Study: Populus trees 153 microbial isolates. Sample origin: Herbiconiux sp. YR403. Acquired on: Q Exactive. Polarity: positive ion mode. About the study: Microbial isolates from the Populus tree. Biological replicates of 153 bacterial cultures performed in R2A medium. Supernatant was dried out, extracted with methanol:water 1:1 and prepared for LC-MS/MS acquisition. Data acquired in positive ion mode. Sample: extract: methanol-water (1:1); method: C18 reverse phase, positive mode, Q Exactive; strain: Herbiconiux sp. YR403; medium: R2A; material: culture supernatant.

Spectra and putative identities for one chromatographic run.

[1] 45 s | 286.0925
116.0707 -> 9 "C5H10NO2+ loss of C7H6O5", 128.0707 -> 6 "C6H10NO2+ loss of C6H6O5", 152.0708 -> 6 "C8H10NO2+ loss of C4H6O5", 164.0708 -> 55 "C9H10NO2+ loss of C3H6O5"
169.0975 -> 6, 176.0708 -> 10 "C10H10NO2+ loss of C2H6O5", 180.0657 -> 38 "C9H10NO3+ loss of C3H6O4", 183.1130 -> 10
194.0813 -> 13 "C10H12NO3+ loss of C2H4O4", 196.0607 -> 6 "C9H10NO4+ loss of C3H6O3", 197.0684 -> 33 "C9H11NO4+•", 204.0658 -> 11 "C11H10NO3+ loss of CH6O4"
206.0814 -> 42 "C11H12NO3+ loss of CH4O4", 208.0606 -> 8 "C10H10NO4+ loss of C2H6O3", 211.1078 -> 5, 222.0764 -> 15 "C11H12NO4+ loss of CH2O2 + H2O"
224.0920 -> 100 "C11H14NO4+ loss of CH2O3", 225.0953 -> 7, 239.1028 -> 5, 240.0869 -> 72 "C11H14NO5+ loss of CH2O2"
241.1183 -> 5, 250.0712 -> 21 "C12H12NO5+ loss of 2 H2O", 257.1135 -> 10, 268.0819 -> 11 "C12H14NO6+ loss of H2O"
268.1180 -> 5, 269.1133 -> 10, 269.1496 -> 7, 286.0924 -> 71 "C12H16NO7+ precursor"
Interpretation: C12H16NO7+; most likely C12H15NO7 as [M+H]+. No structure assigned.

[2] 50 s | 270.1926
126.0914 -> 1, 128.0706 -> 1, 178.0863 -> 1, 182.1653 -> 1
183.1129 -> 1, 183.1493 -> 4 "C10H19N2O+ loss of C2H5N3O", 208.0969 -> 5, 210.1602 -> 2 "C11H20N3O+ loss of CH4N2O"
211.1081 -> 1, 211.1442 -> 41 "C11H19N2O2+ loss of CH5N3", 212.1478 -> 2, 222.0763 -> 1
224.0919 -> 1, 225.1712 -> 1, 228.1708 -> 1, 234.0762 -> 2
236.1395 -> 1, 252.0868 -> 3, 253.1660 -> 15 "C12H21N4O2+ loss of NH3", 254.1696 -> 1
270.1926 -> 100 "C12H24N5O2+ precursor"
Interpretation: C12H24N5O2+; most likely C12H23N5O2 as [M+H]+. No structure assigned. Likely class: Carboxylic acids and derivatives.
Candidates for C12H23N5O2 [M+H]+, with the chance of each: cyclo(L-Leu-Arg), CC(C)CC1NC(=O)C(CCCNC(=N)N)NC1=O (0.43); CCC(C)C1NC(=O)C(CCCNC(=N)N)NC1=O (in silico) (0.04); none of these (0.53)

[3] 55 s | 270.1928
118.0863 -> 28 "C5H12NO2+ loss of C7H12N4", 119.0897 -> 1, 128.0706 -> 4 "C6H10NO2+ loss of C6H14N4", 138.0914 -> 2
155.1180 -> 2, 182.1656 -> 1, 183.1129 -> 100 "C9H15N2O2+ loss of C3H9N3", 183.1492 -> 3
184.1163 -> 7, 196.0606 -> 1, 208.0970 -> 1, 210.1601 -> 2
211.1079 -> 8, 211.1442 -> 34 "C11H19N2O2+ loss of CH5N3", 212.1477 -> 2, 222.0763 -> 1
229.0821 -> 2, 229.1185 -> 47, 230.1221 -> 4, 234.0762 -> 3
252.0868 -> 5, 253.1661 -> 12 "C12H21N4O2+ loss of NH3", 270.1926 -> 87 "C12H24N5O2+ precursor"
Interpretation: C12H24N5O2+; most likely C12H23N5O2 as [M+H]+. No structure assigned.
Candidates for C12H23N5O2 [M+H]+, with the chance of each: cyclo(L-Leu-Arg), CC(C)CC1NC(=O)C(CCCNC(=N)N)NC1=O (0.50); CCC(C)C1NC(=O)C(CCCNC(=N)N)NC1=O (in silico) (0.06); none of these (0.44)

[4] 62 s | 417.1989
116.0708 -> 2, 128.1072 -> 2, 132.0656 -> 100 "C5H10NO3+", 133.0690 -> 3
142.1228 -> 2, 145.0609 -> 4, 148.0607 -> 2, 170.0813 -> 2
173.0558 -> 13 "C6H9N2O4+", 175.1192 -> 1, 190.0860 -> 1, 192.1019 -> 8 "C11H14NO2+"
197.1287 -> 2, 211.1082 -> 2, 213.1235 -> 2, 240.1348 -> 7 "C11H18N3O3+ loss of C6H11NO5"
241.1185 -> 16 "C11H17N2O4+ loss of C6H12N2O4", 242.1135 -> 5 "C10H16N3O4+ loss of C7H13NO4", 245.1497 -> 6 "C11H21N2O4+ loss of C6H8N2O4", 255.1343 -> 2
258.1451 -> 33 "C11H20N3O4+ loss of C6H9NO4", 259.1491 -> 3, 284.1611 -> 2, 286.1402 -> 10 "C12H20N3O5+ loss of C5H9NO3"
288.9566 -> 2, 333.1448 -> 2, 363.1551 -> 2, 400.1725 -> 2
Interpretation: C17H29N4O8+; most likely C17H28N4O8 as [M+H]+. No structure assigned.
Candidates for C17H28N4O8 [M+H]+, with the chance of each: CCC(C)C(NC(=O)C(CC(=O)O)NC(=O)CN)C(=O)N1CC(O)CC1C(=O)O (in silico) (0.15); none of these (0.85)

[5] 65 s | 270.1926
118.0863 -> 11 "C5H12NO2+ loss of C7H12N4", 128.0707 -> 3 "C6H10NO2+ loss of C6H14N4", 152.0708 -> 2 "C8H10NO2+ loss of C4H14N4", 155.1180 -> 1
182.1655 -> 1, 183.1130 -> 39 "C9H15N2O2+ loss of C3H9N3", 183.1494 -> 3 "C10H19N2O+ loss of C2H5N3O", 184.1163 -> 2
206.0812 -> 1, 208.0970 -> 5, 210.1602 -> 2 "C11H20N3O+ loss of CH4N2O", 211.1079 -> 4
211.1442 -> 41 "C11H19N2O2+ loss of CH5N3", 212.1479 -> 2, 222.0764 -> 4, 224.0923 -> 1
226.1076 -> 1, 229.0817 -> 1, 229.1186 -> 20, 230.0790 -> 2
230.1219 -> 1, 234.0763 -> 2, 241.1183 -> 1, 242.1027 -> 1
252.0869 -> 6, 252.1233 -> 1, 253.1661 -> 14 "C12H21N4O2+ loss of NH3", 270.1927 -> 100 "C12H24N5O2+ precursor"
Interpretation: C12H24N5O2+; most likely C12H23N5O2 as [M+H]+. No structure assigned.
Candidates for C12H23N5O2 [M+H]+, with the chance of each: cyclo(L-Leu-Arg), CC(C)CC1NC(=O)C(CCCNC(=N)N)NC1=O (0.50); CCC(C)C1NC(=O)C(CCCNC(=N)N)NC1=O (in silico) (0.06); none of these (0.44)

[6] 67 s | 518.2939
100.0508 -> 1 "C3H6N3O+", 112.0868 -> 1 "C5H10N3+", 115.0866 -> 1 "C5H11N2O+", 116.0707 -> 1 "C5H10NO2+"
144.0768 -> 1 "C5H10N3O2+", 158.0925 -> 3 "C6H12N3O2+", 175.1192 -> 13 "C6H15N4O2+", 187.1438 -> 1 "C9H19N2O2+"
197.1287 -> 1 "C10H17N2O2+", 215.1392 -> 1 "C10H19N2O3+", 225.1237 -> 7 "C11H17N2O3+", 241.1301 -> 1 "C10H17N4O3+"
243.1345 -> 3 "C11H19N2O4+", 259.1406 -> 9 "C10H19N4O4+", 269.1125 -> 1 "C12H17N2O5+", 276.1684 -> 1
287.1239 -> 2 "C12H19N2O6+", 316.1869 -> 1 "C14H26N3O5+", 344.1826 -> 3 "C15H26N3O6+ loss of C6H14N4O2", 354.2134 -> 1
372.2248 -> 5 "C16H30N5O5+ loss of C5H10N2O3", 474.2678 -> 1 "C19H36N7O7+ loss of C2H4O", 476.2712 -> 1 "C20H38N5O8+ loss of CH2N2", 482.2739 -> 1 "C21H36N7O6+ loss of 2 H2O"
500.2838 -> 5 "C21H38N7O7+ loss of H2O", 501.1725 -> 1, 501.2870 -> 1, 518.2938 -> 100 "C21H40N7O8+ precursor"
Interpretation: C21H40N7O8+; most likely C21H39N7O8 as [M+H]+. No structure assigned.

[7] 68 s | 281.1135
103.0542 -> 1 "C8H7+ loss of C5H10N2O5", 120.0809 -> 100 "C8H10N+ loss of C5H7NO5", 121.0842 -> 4, 130.0651 -> 3 "C9H8N+ loss of C4H9NO5"
131.0492 -> 2 "C9H7O+ loss of C4H10N2O4", 136.0618 -> 1, 136.0758 -> 8, 149.0599 -> 3 "C9H9O2+ loss of C4H8N2O3"
162.0412 -> 1, 162.0916 -> 1, 165.0549 -> 4, 166.0864 -> 78 "C9H12NO2+ loss of C4H5NO3"
167.0897 -> 4, 172.0755 -> 1 "C11H10NO+ loss of C2H7NO4", 176.0708 -> 2, 182.0814 -> 6
189.1023 -> 9, 192.1020 -> 1, 193.9301 -> 2, 211.9404 -> 1
217.0976 -> 3 "C12H13N2O2+ loss of CH2O2 + H2O", 218.0815 -> 8, 235.1079 -> 100 "C12H15N2O3+ loss of CH2O2", 236.1116 -> 7
246.0759 -> 1 "C13H12NO4+ loss of H2O + NH3", 263.1030 -> 2, 264.1226 -> 2, 281.1133 -> 21 "C13H17N2O5+ precursor"
Interpretation: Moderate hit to Asp-Phe, NC(CC(=O)O)C(O)=NC(Cc1ccccc1)C(=O)O; C13H16N2O5 as [M+H]+. The formula is firmer than the structure.

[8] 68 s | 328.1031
126.0550 -> 13 "C6H8NO2+", 138.0551 -> 2, 164.0709 -> 4 "C9H10NO2+ loss of C5H8O6", 180.0656 -> 16 "C9H10NO3+ loss of C5H8O5"
182.0813 -> 17 "C9H12NO3+ loss of C5H6O5", 192.0656 -> 100 "C10H10NO3+ loss of C4H8O5", 193.0690 -> 7, 196.0606 -> 2
198.0761 -> 4, 202.0865 -> 3, 210.0762 -> 49 "C10H12NO4+ loss of C4H6O4", 211.0798 -> 3
218.0815 -> 3, 220.0607 -> 5 "C11H10NO4+ loss of C3H8O4", 238.0712 -> 42 "C11H12NO5+ loss of C3H6O3", 239.0745 -> 3
240.1338 -> 2, 246.0763 -> 9 "C13H12NO4+ loss of CH6O4", 264.0870 -> 6 "C13H14NO5+ loss of CH2O2 + H2O", 264.8730 -> 3
265.1187 -> 2, 282.0978 -> 4 "C13H16NO6+ loss of CH2O2", 282.8839 -> 1, 292.0818 -> 7 "C14H14NO6+ loss of 2 H2O"
298.0923 -> 2, 310.0923 -> 19 "C14H16NO7+ loss of H2O", 311.0969 -> 2, 328.1034 -> 3 "C14H18NO8+ precursor"
Interpretation: C14H18NO8+; most likely C14H17NO8 as [M+H]+. No structure assigned.

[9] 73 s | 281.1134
120.0809 -> 97 "C8H10N+ loss of C5H7NO5", 121.0842 -> 5, 123.0805 -> 1, 130.0654 -> 3 "C9H8N+ loss of C4H9NO5"
131.0492 -> 2 "C9H7O+ loss of C4H10N2O4", 132.0657 -> 2, 136.0620 -> 2, 136.0757 -> 3
149.0599 -> 2 "C9H9O2+ loss of C4H8N2O3", 160.0794 -> 2, 162.0914 -> 2, 165.0548 -> 2
166.0864 -> 77 "C9H12NO2+ loss of C4H5NO3", 167.0897 -> 5, 176.0707 -> 1, 182.0814 -> 6
189.1024 -> 7, 192.1021 -> 1, 193.9300 -> 2, 211.9406 -> 2
217.0978 -> 2 "C12H13N2O2+ loss of CH2O2 + H2O", 218.0815 -> 8, 235.1080 -> 100 "C12H15N2O3+ loss of CH2O2", 236.1115 -> 9
246.0767 -> 1 "C13H12NO4+ loss of H2O + NH3", 263.1027 -> 2, 264.1229 -> 3, 281.1135 -> 22 "C13H17N2O5+ precursor"
Interpretation: [M+H]+ of C13H16N2O5. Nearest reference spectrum Asp-Phe, NC(CC(=O)O)C(O)=NC(Cc1ccccc1)C(=O)O; the fit is partial, so an isomer is as likely. Compound class: Organic acids and derivatives / Carboxylic acids and derivatives.

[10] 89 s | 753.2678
100.0758 -> 6 "C5H10NO+", 126.0551 -> 11 "C6H8NO2+", 198.0761 -> 9 "C9H12NO4+", 215.1030 -> 16 "C9H15N2O4+"
233.1137 -> 5 "C9H17N2O5+", 265.1185 -> 9 "C13H17N2O4+", 281.1136 -> 4, 293.1134 -> 35 "C14H17N2O5+"
311.1241 -> 26 "C14H19N2O6+", 325.1028 -> 7, 329.1345 -> 12 "C14H21N2O7+", 335.0883 -> 7 "C15H15N2O7+"
371.1094 -> 5 "C15H19N2O9+", 389.1195 -> 5 "C15H21N2O10+", 425.1200 -> 5 "C18H21N2O10+", 455.1299 -> 19 "C19H23N2O11+"
467.1302 -> 100 "C20H23N2O11+", 468.1338 -> 11, 485.1408 -> 45 "C20H25N2O12+", 486.1436 -> 6
503.1516 -> 16 "C20H27N2O13+", 521.1622 -> 7 "C20H29N2O14+", 687.2359 -> 8 "C28H39N4O16+ loss of CH6O3", 699.2363 -> 46 "C29H39N4O16+ loss of 3 H2O"
700.2401 -> 8, 717.2469 -> 19 "C29H41N4O17+ loss of 2 H2O", 718.2484 -> 4, 735.2569 -> 11 "C29H43N4O18+ loss of H2O"
Interpretation: Level 4: C29H44N4O19 | [M+H]+.

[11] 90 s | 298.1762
100.0756 -> 4, 132.0657 -> 2, 136.0619 -> 6, 145.0319 -> 5
152.0706 -> 3, 163.0426 -> 6, 167.0816 -> 6 "C8H11N2O2+ loss of C6H13NO2", 167.1544 -> 100 "C10H19N2+ loss of C4H5NO4"
168.1577 -> 6, 182.0814 -> 3, 195.1493 -> 81 "C11H19N2O+ loss of C3H5NO3", 196.1529 -> 6
201.1235 -> 33 "C9H17N2O3+ loss of C5H7NO", 202.1264 -> 3, 211.1439 -> 4, 223.1444 -> 71 "C12H19N2O2+ loss of C2H5NO2"
224.1479 -> 5, 225.1597 -> 3, 228.0867 -> 2, 234.0762 -> 3
235.1079 -> 5 "C12H15N2O3+ loss of C2H9NO", 236.0917 -> 2, 237.1599 -> 3, 262.1073 -> 3
263.0667 -> 3, 275.1180 -> 6, 281.1131 -> 3, 298.1764 -> 78 "C14H24N3O4+ precursor"
Interpretation: Ion formula probably C14H24N3O4+.

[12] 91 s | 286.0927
126.0915 -> 12 "C7H12NO+ loss of C5H4O6", 132.1019 -> 8, 142.1228 -> 14, 152.0708 -> 4 "C8H10NO2+ loss of C4H6O5"
155.0453 -> 9, 164.0707 -> 54 "C9H10NO2+ loss of C3H6O5", 176.0707 -> 10 "C10H10NO2+ loss of C2H6O5", 179.0576 -> 4
180.0657 -> 36 "C9H10NO3+ loss of C3H6O4", 183.1493 -> 92, 189.1235 -> 13, 190.0499 -> 5 "C10H8NO3+ loss of C2H8O4"
194.0813 -> 11 "C10H12NO3+ loss of C2H4O4", 196.0607 -> 6 "C9H10NO4+ loss of C3H6O3", 197.0684 -> 29 "C9H11NO4+•", 204.0657 -> 13 "C11H10NO3+ loss of CH6O4"
206.0814 -> 47 "C11H12NO3+ loss of CH4O4", 208.0606 -> 5 "C10H10NO4+ loss of C2H6O3", 211.1080 -> 6, 211.1442 -> 26
222.0763 -> 10 "C11H12NO4+ loss of CH2O2 + H2O", 224.0919 -> 100 "C11H14NO4+ loss of CH2O3", 225.0953 -> 6, 240.0869 -> 64 "C11H14NO5+ loss of CH2O2"
250.0713 -> 17 "C12H12NO5+ loss of 2 H2O", 268.0818 -> 8 "C12H14NO6+ loss of H2O", 269.1133 -> 4, 286.0925 -> 63 "C12H16NO7+ precursor"
Interpretation: C12H16NO7+; most likely C12H15NO7 as [M+H]+. No structure assigned.

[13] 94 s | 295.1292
120.0809 -> 19 "C8H10N+ loss of C6H9NO5", 124.0758 -> 5 "C7H10NO+ loss of C7H9NO4", 126.0551 -> 8 "C6H8NO2+ loss of C8H11NO3", 136.0758 -> 3
139.0867 -> 2, 152.0708 -> 3, 164.0709 -> 5 "C9H10NO2+ loss of C5H9NO3", 166.0865 -> 17 "C9H12NO2+ loss of C5H7NO3"
182.0815 -> 4 "C9H12NO3+ loss of C5H7NO2", 193.0975 -> 2, 205.0974 -> 6 "C11H13N2O2+ loss of C3H6O3", 206.0814 -> 3
216.1021 -> 2, 218.0816 -> 3, 223.1080 -> 100 "C11H15N2O3+ loss of C3H4O2", 224.1116 -> 7
231.1132 -> 3, 232.0974 -> 4, 235.1080 -> 8 "C12H15N2O3+ loss of C2H4O2", 247.1079 -> 3
249.1237 -> 6 "C13H17N2O3+ loss of CH2O2", 259.1081 -> 19 "C14H15N2O3+ loss of 2 H2O", 260.0921 -> 13 "C14H14NO4+ loss of H2O + NH3", 265.1185 -> 6 "C13H17N2O4+ loss of CH2O"
277.1187 -> 42 "C14H17N2O4+ loss of H2O", 278.1027 -> 5 "C14H16NO5+ loss of NH3", 278.1219 -> 4, 295.1289 -> 14 "C14H19N2O5+ precursor"
Interpretation: Ion formula C14H19N2O5+; adduct and structure open.

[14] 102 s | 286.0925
116.0707 -> 8 "C5H10NO2+ loss of C7H6O5", 126.0914 -> 13 "C7H12NO+ loss of C5H4O6", 128.1071 -> 5, 142.0501 -> 3
142.1228 -> 3, 164.0707 -> 56 "C9H10NO2+ loss of C3H6O5", 165.0742 -> 3, 176.0708 -> 9 "C10H10NO2+ loss of C2H6O5"
178.0865 -> 4 "C10H12NO2+ loss of C2H4O5", 179.0578 -> 4, 180.0657 -> 38 "C9H10NO3+ loss of C3H6O4", 183.1496 -> 4
190.0500 -> 4, 194.0814 -> 11 "C10H12NO3+ loss of C2H4O4", 196.0606 -> 7 "C9H10NO4+ loss of C3H6O3", 197.0685 -> 30 "C9H11NO4+•"
204.0657 -> 15 "C11H10NO3+ loss of CH6O4", 206.0813 -> 45 "C11H12NO3+ loss of CH4O4", 208.0605 -> 6 "C10H10NO4+ loss of C2H6O3", 222.0763 -> 11 "C11H12NO4+ loss of CH2O2 + H2O"
224.0919 -> 100 "C11H14NO4+ loss of CH2O3", 225.0957 -> 6, 240.0869 -> 68 "C11H14NO5+ loss of CH2O2", 241.0902 -> 4
250.0713 -> 15 "C12H12NO5+ loss of 2 H2O", 268.0820 -> 7 "C12H14NO6+ loss of H2O", 268.1183 -> 3, 286.0924 -> 62 "C12H16NO7+ precursor"
Interpretation: C12H16NO7+; most likely C12H15NO7 as [M+H]+. No structure assigned.

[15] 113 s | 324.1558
115.0503 -> 5 "C4H7N2O2+", 126.0551 -> 16 "C6H8NO2+ loss of C9H14N2O3", 126.0914 -> 3, 143.0453 -> 7 "C5H7N2O3+ loss of C10H15NO2"
153.1026 -> 2, 153.1391 -> 3, 169.0974 -> 11 "C8H13N2O2+ loss of C7H9NO3", 171.1129 -> 8 "C8H15N2O2+ loss of C7H7NO3"
178.0866 -> 2, 181.0973 -> 27 "C9H13N2O2+ loss of C6H9NO3", 181.1337 -> 4, 182.1008 -> 1
192.1021 -> 11 "C11H14NO2+ loss of C4H8N2O3", 199.1078 -> 100 "C9H15N2O3+ loss of C6H7NO2", 200.1114 -> 5, 209.1288 -> 5 "C11H17N2O2+ loss of C4H5NO3"
211.1057 -> 2, 218.0815 -> 5 "C12H12NO3+ loss of C3H10N2O2", 236.0925 -> 2, 237.1236 -> 10 "C12H17N2O3+ loss of C3H5NO2"
247.1445 -> 2, 288.1346 -> 5 "C15H18N3O3+ loss of 2 H2O", 289.1553 -> 1, 294.1451 -> 6 "C14H20N3O4+ loss of CH2O"
296.2081 -> 2, 306.1454 -> 13 "C15H20N3O4+ loss of H2O", 306.1819 -> 2, 324.1558 -> 73 "C15H22N3O5+ precursor"
Interpretation: Ion formula C15H22N3O5+; adduct and structure open.

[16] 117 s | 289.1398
112.0757 -> 3, 116.0706 -> 3, 128.1070 -> 5 "C7H14NO+ loss of C5H7NO5", 129.1022 -> 6 "C6H13N2O+ loss of C6H8O5"
130.0500 -> 23 "C5H8NO3+ loss of C7H13NO3", 130.0652 -> 30 "C9H8N+ loss of C3H13NO6", 131.0685 -> 5, 132.1019 -> 100 "C6H14NO2+ loss of C6H7NO4"
133.1053 -> 4, 138.0912 -> 4 "C8H12NO+ loss of C4H9NO5", 148.0606 -> 4 "C5H10NO4+ loss of C7H11NO2", 155.1180 -> 13 "C8H15N2O+ loss of C4H6O5"
156.1019 -> 3, 157.0610 -> 3, 158.0449 -> 53 "C6H8NO4+ loss of C6H13NO2", 166.0862 -> 3
169.0860 -> 4, 183.1129 -> 12 "C9H15N2O2+ loss of C3H6O4", 184.0969 -> 10 "C9H14NO3+ loss of C3H7NO3", 197.1285 -> 6 "C10H17N2O2+ loss of C2H4O4"
201.1234 -> 61 "C9H17N2O3+ loss of C3H4O3", 202.1272 -> 4, 225.1236 -> 23 "C11H17N2O3+ loss of CH2O2 + H2O", 229.1187 -> 3
243.1342 -> 14 "C11H19N2O4+ loss of CH2O2", 243.1703 -> 4, 247.1291 -> 38 "C10H19N2O5+ loss of C2H2O", 289.1388 -> 4 "C12H21N2O6+ precursor"
Interpretation: C12H21N2O6+; most likely C12H20N2O6 as [M+H]+. No structure assigned. Likely class: Carboxylic acids and derivatives.

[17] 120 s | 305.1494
100.0759 -> 1, 112.0758 -> 100 "C6H10NO+ loss of C10H11NO3", 113.0790 -> 4, 146.0813 -> 2
146.0965 -> 2, 162.0915 -> 2, 208.0970 -> 18 "C11H14NO3+ loss of C5H7NO", 209.1002 -> 1
241.1185 -> 4, 259.1444 -> 13 "C15H19N2O2+ loss of CH2O2", 259.1647 -> 1, 262.1553 -> 2
265.1161 -> 4, 287.1393 -> 5 "C16H19N2O3+ loss of H2O", 288.1710 -> 1, 305.1484 -> 41 "C16H21N2O4+ precursor"
Interpretation: Ion formula C16H21N2O4+; adduct and structure open. Likely class: Carboxylic acids and derivatives.

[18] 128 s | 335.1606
107.0492 -> 3, 112.0758 -> 10 "C6H10NO+", 116.0708 -> 4 "C5H10NO2+", 124.0757 -> 4
127.0867 -> 7 "C6H11N2O+", 142.0864 -> 100 "C7H12NO2+ loss of C10H11NO3", 143.0897 -> 4, 152.0708 -> 38 "C8H10NO2+ loss of C9H13NO3"
175.0905 -> 5, 192.1021 -> 6 "C11H14NO2+ loss of C6H9NO3", 199.1441 -> 3, 205.0723 -> 3
206.0562 -> 8, 208.0970 -> 3, 229.1550 -> 10, 238.1076 -> 22 "C12H16NO4+ loss of C5H7NO"
259.1443 -> 6 "C15H19N2O2+ loss of C2H4O3", 263.1394 -> 9 "C14H19N2O3+ loss of C3H4O2", 271.0961 -> 4 "C16H15O4+ loss of CH8N2O", 273.1231 -> 2
287.1395 -> 8 "C16H19N2O3+ loss of CH4O2", 289.0939 -> 3, 289.1547 -> 5 "C16H21N2O3+ loss of CH2O2", 305.1497 -> 12 "C16H21N2O4+ loss of CH2O"
317.0888 -> 2, 317.1500 -> 39 "C17H21N2O4+ loss of H2O", 318.1533 -> 5, 335.1604 -> 91 "C17H23N2O5+ precursor"
Interpretation: C17H23N2O5+; most likely C17H22N2O5 as [M+H]+. No structure assigned. Likely class: Carboxylic acids and derivatives.

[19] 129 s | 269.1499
126.0551 -> 4 "C6H8NO2+ loss of C7H13NO2", 126.0914 -> 100 "C7H12NO+ loss of C6H9NO3", 127.0947 -> 5, 138.0550 -> 20 "C7H8NO2+ loss of C6H13NO2"
152.0708 -> 3, 180.1020 -> 2, 191.1178 -> 2, 192.1020 -> 4 "C11H14NO2+ loss of C2H7NO2"
205.0974 -> 1, 209.1286 -> 2, 223.1077 -> 1, 223.1443 -> 3
233.1286 -> 1, 251.1392 -> 18 "C13H19N2O3+ loss of H2O", 252.1430 -> 2, 269.1494 -> 3 "C13H21N2O4+ precursor"
Interpretation: C13H21N2O4+; most likely C13H20N2O4 as [M+H]+. No structure assigned.

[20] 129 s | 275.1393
100.1122 -> 2 "C6H14N+ loss of C9H5NO3", 104.0530 -> 3, 113.9638 -> 1, 115.0755 -> 1 "C6H11O2+ loss of C9H8N2O"
116.0707 -> 20 "C5H10NO2+ loss of C10H9NO", 120.0808 -> 1 "C8H10N+ loss of C7H9NO3", 132.0809 -> 7 "C9H10N+ loss of C6H9NO3", 132.1020 -> 10 "C6H14NO2+ loss of C9H5NO"
144.0656 -> 4 "C6H10NO3+ loss of C9H9N", 146.1175 -> 1, 158.1178 -> 3, 178.0864 -> 11 "C10H12NO2+ loss of C5H7NO"
184.0759 -> 1 "C12H10NO+ loss of C3H9NO2", 193.9301 -> 2, 201.1388 -> 3 "C13H17N2+ loss of C2H2O3", 202.0862 -> 1 "C12H12NO2+ loss of C3H7NO"
211.9309 -> 1, 211.9409 -> 1, 212.0918 -> 2, 229.0975 -> 14 "C13H13N2O2+ loss of C2H6O"
229.1343 -> 1 "C14H17N2O+ loss of CH2O2", 230.0812 -> 1 "C13H12NO3+ loss of C2H7N", 230.1009 -> 1, 257.0924 -> 4
257.1287 -> 1 "C15H17N2O2+ loss of H2O", 258.0972 -> 1, 258.1127 -> 3 "C15H16NO3+ loss of NH3", 275.1393 -> 100 "C15H19N2O3+ precursor"
Interpretation: C15H19N2O3+; most likely C15H18N2O3 as [M+H]+. No structure assigned. Likely class: Carboxylic acids and derivatives.
Candidates for C15H18N2O3 [M+H]+, with the chance of each: O=C(O)C1CCCN1C(=O)C1Cc2ccccc2CN1 (0.12); O=C(O)C1Cc2ccccc2CN1C(=O)C1CCCN1 (0.06); none of these (0.82)

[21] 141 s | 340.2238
100.0757 -> 2, 132.1019 -> 2, 153.1387 -> 91 "C9H17N2+ loss of C8H13NO4", 154.1420 -> 5
167.1544 -> 3, 178.0864 -> 1, 181.0975 -> 3, 181.1336 -> 76 "C10H17N2O+ loss of C7H13NO3"
182.1371 -> 5, 195.1492 -> 2, 209.0926 -> 2, 209.1286 -> 100 "C11H17N2O2+ loss of C6H13NO2"
210.1321 -> 7, 223.1444 -> 3, 227.1392 -> 1, 243.1705 -> 22 "C12H23N2O3+ loss of C5H7NO"
244.1741 -> 2, 305.1134 -> 2, 340.2234 -> 28 "C17H30N3O4+ precursor"
Interpretation: C17H30N3O4+; most likely C17H29N3O4 as [M+H]+. No structure assigned.

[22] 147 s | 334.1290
120.0810 -> 6 "C8H10N+", 123.0680 -> 4, 136.0759 -> 3 "C8H10NO+ loss of C9H10O5", 142.0864 -> 42 "C7H12NO2+ loss of C10H8O4"
150.0551 -> 6 "C8H8NO2+ loss of C9H12O4", 151.0630 -> 6 "C8H9NO2+•", 152.0708 -> 47 "C8H10NO2+ loss of C9H10O4", 162.0553 -> 3 "C9H8NO2+ loss of C8H12O4"
168.0657 -> 23 "C8H10NO3+ loss of C9H10O3", 169.0737 -> 20 "C8H11NO3+•", 180.0657 -> 8 "C9H10NO3+ loss of C8H10O3", 185.0559 -> 8
200.1280 -> 3, 226.1229 -> 4 "C15H16NO+ loss of C2H4O5", 242.1173 -> 4 "C15H16NO2+ loss of C2H4O4", 252.1022 -> 12 "C16H14NO2+ loss of CH6O4"
254.1180 -> 4 "C16H16NO2+ loss of CH4O4", 262.0865 -> 3 "C17H12NO2+ loss of H8O4", 270.1128 -> 18 "C16H16NO3+ loss of CH2O2 + H2O", 272.1283 -> 7 "C16H18NO3+ loss of CH2O3"
278.1136 -> 3, 288.1234 -> 41 "C16H18NO4+ loss of CH2O2", 289.1272 -> 5, 289.1546 -> 7
298.1077 -> 8 "C17H16NO4+ loss of 2 H2O", 316.1183 -> 32 "C17H18NO5+ loss of H2O", 317.1223 -> 3, 334.1289 -> 100 "C17H20NO6+ precursor"
Interpretation: C17H20NO6+; most likely C17H19NO6 as [M+H]+. No structure assigned.
